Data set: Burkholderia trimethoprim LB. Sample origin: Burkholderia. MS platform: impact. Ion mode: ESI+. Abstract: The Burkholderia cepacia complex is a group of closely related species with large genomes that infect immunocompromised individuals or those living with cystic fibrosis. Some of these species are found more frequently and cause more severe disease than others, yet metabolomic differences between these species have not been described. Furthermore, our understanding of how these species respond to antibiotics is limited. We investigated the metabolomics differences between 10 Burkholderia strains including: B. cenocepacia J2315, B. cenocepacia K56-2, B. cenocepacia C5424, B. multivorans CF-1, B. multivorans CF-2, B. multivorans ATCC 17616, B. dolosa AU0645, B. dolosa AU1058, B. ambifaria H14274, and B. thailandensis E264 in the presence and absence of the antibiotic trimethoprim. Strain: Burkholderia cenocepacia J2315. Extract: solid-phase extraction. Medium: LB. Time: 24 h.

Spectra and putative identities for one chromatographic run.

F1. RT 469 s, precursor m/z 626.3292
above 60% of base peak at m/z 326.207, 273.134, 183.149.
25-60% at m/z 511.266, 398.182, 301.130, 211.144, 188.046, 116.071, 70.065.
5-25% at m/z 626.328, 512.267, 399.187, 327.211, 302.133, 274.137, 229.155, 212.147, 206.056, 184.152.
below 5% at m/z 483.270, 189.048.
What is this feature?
Ion C31H44N7O7+, likely [M+H]+ of C31H43N7O7; structure open. Class: Carboxylic acids and derivatives. (p = 0.93).
Peak formulas, by exact mass: 626.328: C31H44N7O7+ (precursor); 511.266: C26H35N6O5+; 398.182: C20H24N5O4+; 326.207: C16H28N3O4+; 301.130: C15H17N4O3+; 229.155: C11H21N2O3+; 211.144: C11H19N2O2+; 206.056: C9H8N3O3+; 188.046: C9H6N3O2+; 116.071: C5H10NO2+; 70.065: C4H8N+

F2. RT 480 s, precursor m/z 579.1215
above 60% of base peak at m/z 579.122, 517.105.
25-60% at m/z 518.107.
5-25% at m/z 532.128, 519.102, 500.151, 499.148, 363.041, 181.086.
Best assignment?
Unassigned.

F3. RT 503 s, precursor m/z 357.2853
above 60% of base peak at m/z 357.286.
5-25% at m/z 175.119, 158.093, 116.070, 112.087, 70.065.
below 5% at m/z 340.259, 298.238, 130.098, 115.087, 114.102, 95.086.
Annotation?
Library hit: Arg-C12:0; C18H36N4O3; [M+H]+; CCCCCCCCCCCC(=O)NC(CCCN=C(N)N)C(=O)O. Chain isomers are possible. (Carboxylic acids and derivatives).
Peak formulas, by exact mass: 357.286: C18H37N4O3+ (precursor); 340.259: C18H34N3O3+; 298.238: C17H32NO3+; 175.119: C6H15N4O2+; 158.093: C6H12N3O2+; 130.098: C5H12N3O+; 116.070: C5H10NO2+; 115.087: C5H11N2O+; 114.102: C5H12N3+; 112.087: C5H10N3+; 95.086: C7H11+; 70.065: C4H8N+

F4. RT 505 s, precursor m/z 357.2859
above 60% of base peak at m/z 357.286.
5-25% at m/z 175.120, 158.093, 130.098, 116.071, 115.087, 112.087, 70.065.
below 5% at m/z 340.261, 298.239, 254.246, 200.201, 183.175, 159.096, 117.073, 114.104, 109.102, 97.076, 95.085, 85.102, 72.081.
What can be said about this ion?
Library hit: Arg-C12:0; C18H36N4O3; [M+H]+; CCCCCCCCCCCC(=O)NC(CCCN=C(N)N)C(=O)O. Branching and double-bond position are not determined by this spectrum. Compound class: Organic acids and derivatives > Carboxylic acids and derivatives.
Peak formulas, by exact mass: 357.286: C18H37N4O3+ (precursor); 200.201: C12H26NO+; 183.175: C12H23O+; 175.120: C6H15N4O2+; 158.093: C6H12N3O2+; 130.098: C5H12N3O+; 116.071: C5H10NO2+; 115.087: C5H11N2O+; 112.087: C5H10N3+; 109.102: C8H13+; 97.076: C5H9N2+; 95.085: C7H11+; 85.102: C6H13+; 72.081: C4H10N+; 70.065: C4H8N+

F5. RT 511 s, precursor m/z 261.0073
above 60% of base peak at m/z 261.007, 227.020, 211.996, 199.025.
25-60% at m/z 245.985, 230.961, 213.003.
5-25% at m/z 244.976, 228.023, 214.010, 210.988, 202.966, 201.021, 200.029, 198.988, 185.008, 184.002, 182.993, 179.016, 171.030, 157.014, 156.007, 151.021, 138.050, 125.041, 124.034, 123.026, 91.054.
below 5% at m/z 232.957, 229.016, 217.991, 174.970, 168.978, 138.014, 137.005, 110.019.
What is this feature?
Composition C10H13O2S3+; not identified further. Class: Organooxygen compounds. (p = 1.00).
Peak formulas, by exact mass: 261.007: C10H13O2S3+ (precursor); 245.985: C9H10O2S3+•; 244.976: C9H9O2S3+; 230.961: C8H7O2S3+; 227.020: C10H11O2S2+; 213.003: C9H9O2S2+; 211.996: C9H8O2S2+•; 210.988: C9H7O2S2+; 202.966: C7H7OS3+; 199.025: C9H11OS2+; 198.988: C8H7O2S2+; 185.008: C8H9OS2+; 184.002: C8H8OS2+•; 182.993: C8H7OS2+; 179.016: C9H7O2S+; 174.970: C6H7S3+; 171.030: C8H11S2+; 168.978: C7H5OS2+; 157.014: C7H9S2+; 156.007: C7H8S2+•; 151.021: C8H7OS+; 138.050: C8H10S+•; 137.005: C7H5OS+; 124.034: C7H8S+•; 123.026: C7H7S+; 91.054: C7H7+

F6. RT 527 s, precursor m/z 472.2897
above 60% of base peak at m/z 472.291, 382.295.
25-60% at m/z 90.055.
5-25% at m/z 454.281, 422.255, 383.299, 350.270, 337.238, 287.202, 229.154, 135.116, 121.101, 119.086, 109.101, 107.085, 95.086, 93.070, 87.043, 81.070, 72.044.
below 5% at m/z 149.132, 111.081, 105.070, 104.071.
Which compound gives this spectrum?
Composition C24H42NO8+; not identified further. Class: Carboxylic acids and derivatives. (p = 0.94).
Peak formulas, by exact mass: 472.291: C24H42NO8+ (precursor); 454.281: C24H40NO7+; 422.255: C23H36NO6+; 382.295: C22H40NO4+; 350.270: C21H36NO3+; 337.238: C20H33O4+; 149.132: C11H17+; 135.116: C10H15+; 121.101: C9H13+; 119.086: C9H11+; 111.081: C7H11O+; 109.101: C8H13+; 107.085: C8H11+; 105.070: C8H9+; 104.071: C4H10NO2+; 95.086: C7H11+; 93.070: C7H9+; 90.055: C3H8NO2+; 87.043: C4H7O2+; 81.070: C6H9+; 72.044: C3H6NO+

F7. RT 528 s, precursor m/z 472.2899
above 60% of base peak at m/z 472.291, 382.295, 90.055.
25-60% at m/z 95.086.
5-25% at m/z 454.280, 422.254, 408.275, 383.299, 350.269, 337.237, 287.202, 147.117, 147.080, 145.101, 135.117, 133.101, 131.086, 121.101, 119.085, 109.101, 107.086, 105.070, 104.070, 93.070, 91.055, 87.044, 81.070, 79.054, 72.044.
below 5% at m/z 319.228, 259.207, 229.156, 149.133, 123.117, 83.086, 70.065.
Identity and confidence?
Composition C24H42NO8+; not identified further. Class: Carboxylic acids and derivatives. (p = 0.94).
Peak formulas, by exact mass: 472.291: C24H42NO8+ (precursor); 454.280: C24H40NO7+; 422.254: C23H36NO6+; 408.275: C23H38NO5+; 382.295: C22H40NO4+; 350.269: C21H36NO3+; 337.237: C20H33O4+; 147.117: C11H15+; 147.080: C10H11O+; 145.101: C11H13+; 135.117: C10H15+; 133.101: C10H13+; 131.086: C10H11+; 123.117: C9H15+; 121.101: C9H13+; 119.085: C9H11+; 109.101: C8H13+; 107.086: C8H11+; 105.070: C8H9+; 104.070: C4H10NO2+; 95.086: C7H11+; 93.070: C7H9+; 90.055: C3H8NO2+; 87.044: C4H7O2+; 81.070: C6H9+; 79.054: C6H7+; 72.044: C3H6NO+; 70.065: C4H8N+

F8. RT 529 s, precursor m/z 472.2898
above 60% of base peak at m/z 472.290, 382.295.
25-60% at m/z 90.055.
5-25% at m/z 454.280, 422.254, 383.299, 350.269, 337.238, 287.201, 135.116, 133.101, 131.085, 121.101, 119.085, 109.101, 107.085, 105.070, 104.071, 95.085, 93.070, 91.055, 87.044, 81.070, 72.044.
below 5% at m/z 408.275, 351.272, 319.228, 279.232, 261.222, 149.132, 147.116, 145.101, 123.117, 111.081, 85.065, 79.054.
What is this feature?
Ion C24H42NO8+, likely [M+H]+ of C24H41NO8; structure open. Class: Carboxylic acids and derivatives. (p = 0.85).
Peak formulas, by exact mass: 472.290: C24H42NO8+ (precursor); 454.280: C24H40NO7+; 422.254: C23H36NO6+; 408.275: C23H38NO5+; 382.295: C22H40NO4+; 350.269: C21H36NO3+; 337.238: C20H33O4+; 319.228: C20H31O3+; 261.222: C18H29O+; 147.116: C11H15+; 145.101: C11H13+; 135.116: C10H15+; 133.101: C10H13+; 131.085: C10H11+; 123.117: C9H15+; 121.101: C9H13+; 119.085: C9H11+; 109.101: C8H13+; 107.085: C8H11+; 105.070: C8H9+; 104.071: C4H10NO2+; 95.085: C7H11+; 93.070: C7H9+; 91.055: C7H7+; 90.055: C3H8NO2+; 87.044: C4H7O2+; 81.070: C6H9+; 79.054: C6H7+; 72.044: C3H6NO+

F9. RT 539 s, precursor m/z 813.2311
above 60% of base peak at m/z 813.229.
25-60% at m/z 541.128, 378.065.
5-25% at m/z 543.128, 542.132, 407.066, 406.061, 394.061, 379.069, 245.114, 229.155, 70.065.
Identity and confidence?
No annotation.

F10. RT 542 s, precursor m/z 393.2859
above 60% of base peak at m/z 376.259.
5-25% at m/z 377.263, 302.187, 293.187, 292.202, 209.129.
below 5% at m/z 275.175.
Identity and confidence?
Ion C21H37N4O3+, likely [M+NH4]+ of C21H33N3O3; structure open. Class: Benzene and substituted derivatives. (p = 0.90).
Structure candidates for C21H33N3O3 [M+NH4]+, most likely first: 52% CC(C)(C)C(=O)Nc1cc(NC(=O)C(C)(C)C)cc(NC(=O)C(C)(C)C)c1; 5% N-[3,5-bis(2-methylbutanoylamino)phenyl]-2-methylbutanamide, CCC(C)C(=O)Nc1cc(NC(=O)C(C)CC)cc(NC(=O)C(C)CC)c1; 43% other
Peak formulas, by exact mass: 376.259: C21H34N3O3+; 302.187: C19H26O3+•; 293.187: C16H25N2O3+; 292.202: C16H26N3O2+; 275.175: C16H23N2O2+; 209.129: C11H17N2O2+

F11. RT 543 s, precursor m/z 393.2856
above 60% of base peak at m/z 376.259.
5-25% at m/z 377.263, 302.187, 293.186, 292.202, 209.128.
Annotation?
Ion C21H37N4O3+, likely [M+NH4]+ of C21H33N3O3; structure open. Class: Benzene and substituted derivatives. (p = 0.90).
Structure candidates for C21H33N3O3 [M+NH4]+, most likely first: 52% CC(C)(C)C(=O)Nc1cc(NC(=O)C(C)(C)C)cc(NC(=O)C(C)(C)C)c1; 5% N-[3,5-bis(2-methylbutanoylamino)phenyl]-2-methylbutanamide, CCC(C)C(=O)Nc1cc(NC(=O)C(C)CC)cc(NC(=O)C(C)CC)c1; 43% other
Peak formulas, by exact mass: 376.259: C21H34N3O3+; 302.187: C19H26O3+•; 293.186: C16H25N2O3+; 292.202: C16H26N3O2+; 209.128: C11H17N2O2+

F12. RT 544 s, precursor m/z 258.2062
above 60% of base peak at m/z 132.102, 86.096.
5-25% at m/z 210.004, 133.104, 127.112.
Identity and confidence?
Ion C14H28NO3+, likely [M+H]+ of C14H27NO3; structure open. Class: Carboxylic acids and derivatives. (p = 1.00).
Structure candidates for C14H27NO3 [M+H]+, most likely first: 14% Leu-C8:0, CCCCCCCC(=O)NC(CC(C)C)C(=O)O; 6% 3-methyl-2-(octanoylamino)pentanoic acid, CCCCCCCC(=O)NC(C(=O)O)C(C)CC (in silico); 80% other
Peak formulas, by exact mass: 132.102: C6H14NO2+; 127.112: C8H15O+; 86.096: C5H12N+

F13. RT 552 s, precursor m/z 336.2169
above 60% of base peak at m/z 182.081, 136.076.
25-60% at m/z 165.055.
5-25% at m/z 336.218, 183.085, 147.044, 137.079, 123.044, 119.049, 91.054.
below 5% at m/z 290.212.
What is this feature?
[M+H]+, C19H29NO4, CCCCCCCCCC(=O)NC(Cc1ccc(O)cc1)C(=O)O, C10:0 N-Acyl Tyrosine [level 2]. Belongs to Organic acids and derivatives / Carboxylic acids and derivatives.
Peak formulas, by exact mass: 336.218: C19H30NO4+ (precursor); 290.212: C18H28NO2+; 182.081: C9H12NO3+; 165.055: C9H9O3+; 147.044: C9H7O2+; 136.076: C8H10NO+ tyrosine immonium; 123.044: C7H7O2+; 119.049: C8H7O+; 91.054: C7H7+ benzyl/tropylium

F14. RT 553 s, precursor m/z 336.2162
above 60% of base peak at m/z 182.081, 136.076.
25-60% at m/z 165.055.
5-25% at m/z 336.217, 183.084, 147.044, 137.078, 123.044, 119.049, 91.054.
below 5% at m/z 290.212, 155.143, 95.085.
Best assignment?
C19H29NO4, seen as [M+H]+. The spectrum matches C10:0 N-Acyl Tyrosine, CCCCCCCCCC(=O)NC(Cc1ccc(O)cc1)C(=O)O (MSI level 2). Class: Organic acids and derivatives / Carboxylic acids and derivatives.
Peak formulas, by exact mass: 336.217: C19H30NO4+ (precursor); 290.212: C18H28NO2+; 182.081: C9H12NO3+; 165.055: C9H9O3+; 155.143: C10H19O+; 147.044: C9H7O2+; 136.076: C8H10NO+ tyrosine immonium; 123.044: C7H7O2+; 119.049: C8H7O+; 95.085: C7H11+; 91.054: C7H7+ benzyl/tropylium

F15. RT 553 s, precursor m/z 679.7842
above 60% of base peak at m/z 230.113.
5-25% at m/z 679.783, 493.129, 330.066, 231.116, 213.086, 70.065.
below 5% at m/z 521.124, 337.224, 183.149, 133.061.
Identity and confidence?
No confident match or formula.

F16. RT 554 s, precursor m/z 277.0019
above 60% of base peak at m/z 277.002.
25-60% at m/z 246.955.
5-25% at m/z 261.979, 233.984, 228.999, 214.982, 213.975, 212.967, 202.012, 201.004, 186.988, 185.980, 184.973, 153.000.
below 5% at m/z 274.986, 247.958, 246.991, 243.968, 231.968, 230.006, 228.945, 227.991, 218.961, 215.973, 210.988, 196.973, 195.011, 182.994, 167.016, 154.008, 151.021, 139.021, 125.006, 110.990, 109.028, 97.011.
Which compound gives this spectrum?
Ion C10H13O3S3+, likely [M+H]+ of C10H12O3S3; structure open. (p = 0.96).
Peak formulas, by exact mass: 277.002: C10H13O3S3+ (precursor); 261.979: C9H10O3S3+•; 246.991: C9H11O2S3+; 246.955: C8H7O3S3+; 243.968: C9H8O2S3+•; 233.984: C8H10O2S3+•; 231.968: C8H8O2S3+•; 230.006: C9H10O3S2+•; 228.999: C9H9O3S2+; 228.945: C8H5O2S3+; 227.991: C9H8O3S2+•; 218.961: C7H7O2S3+; 215.973: C8H8OS3+•; 214.982: C8H7O3S2+; 213.975: C8H6O3S2+•; 212.967: C8H5O3S2+; 210.988: C9H7O2S2+; 202.012: C8H10O2S2+•; 201.004: C8H9O2S2+; 196.973: C8H5O2S2+; 195.011: C9H7O3S+; 186.988: C7H7O2S2+; 185.980: C7H6O2S2+•; 184.973: C7H5O2S2+; 182.994: C8H7OS2+; 167.016: C8H7O2S+; 154.008: C7H6O2S+•; 153.000: C7H5O2S+; 151.021: C8H7OS+; 139.021: C7H7OS+; 125.006: C6H5OS+; 110.990: C5H3OS+; 109.028: C6H5O2+; 97.011: C5H5S+

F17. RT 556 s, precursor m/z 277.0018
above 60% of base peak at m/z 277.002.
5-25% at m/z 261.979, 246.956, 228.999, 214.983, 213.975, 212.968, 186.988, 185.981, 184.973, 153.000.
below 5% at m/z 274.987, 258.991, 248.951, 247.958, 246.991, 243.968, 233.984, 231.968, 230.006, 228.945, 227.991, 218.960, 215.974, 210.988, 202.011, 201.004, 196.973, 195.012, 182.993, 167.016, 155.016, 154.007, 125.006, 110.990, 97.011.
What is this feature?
Ion C10H13O3S3+, likely [M+H]+ of C10H12O3S3; structure open. (p = 0.96).
Peak formulas, by exact mass: 277.002: C10H13O3S3+ (precursor); 261.979: C9H10O3S3+•; 258.991: C10H11O2S3+; 246.991: C9H11O2S3+; 246.956: C8H7O3S3+; 243.968: C9H8O2S3+•; 233.984: C8H10O2S3+•; 231.968: C8H8O2S3+•; 228.999: C9H9O3S2+; 228.945: C8H5O2S3+; 227.991: C9H8O3S2+•; 218.960: C7H7O2S3+; 215.974: C8H8OS3+•; 214.983: C8H7O3S2+; 213.975: C8H6O3S2+•; 212.968: C8H5O3S2+; 210.988: C9H7O2S2+; 202.011: C8H10O2S2+•; 201.004: C8H9O2S2+; 196.973: C8H5O2S2+; 195.012: C9H7O3S+; 186.988: C7H7O2S2+; 185.981: C7H6O2S2+•; 184.973: C7H5O2S2+; 182.993: C8H7OS2+; 167.016: C8H7O2S+; 155.016: C7H7O2S+; 153.000: C7H5O2S+; 125.006: C6H5OS+; 110.990: C5H3OS+; 97.011: C5H5S+

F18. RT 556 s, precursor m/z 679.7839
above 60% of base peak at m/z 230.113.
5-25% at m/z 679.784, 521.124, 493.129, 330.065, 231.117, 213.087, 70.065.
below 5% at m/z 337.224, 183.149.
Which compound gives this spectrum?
No annotation.
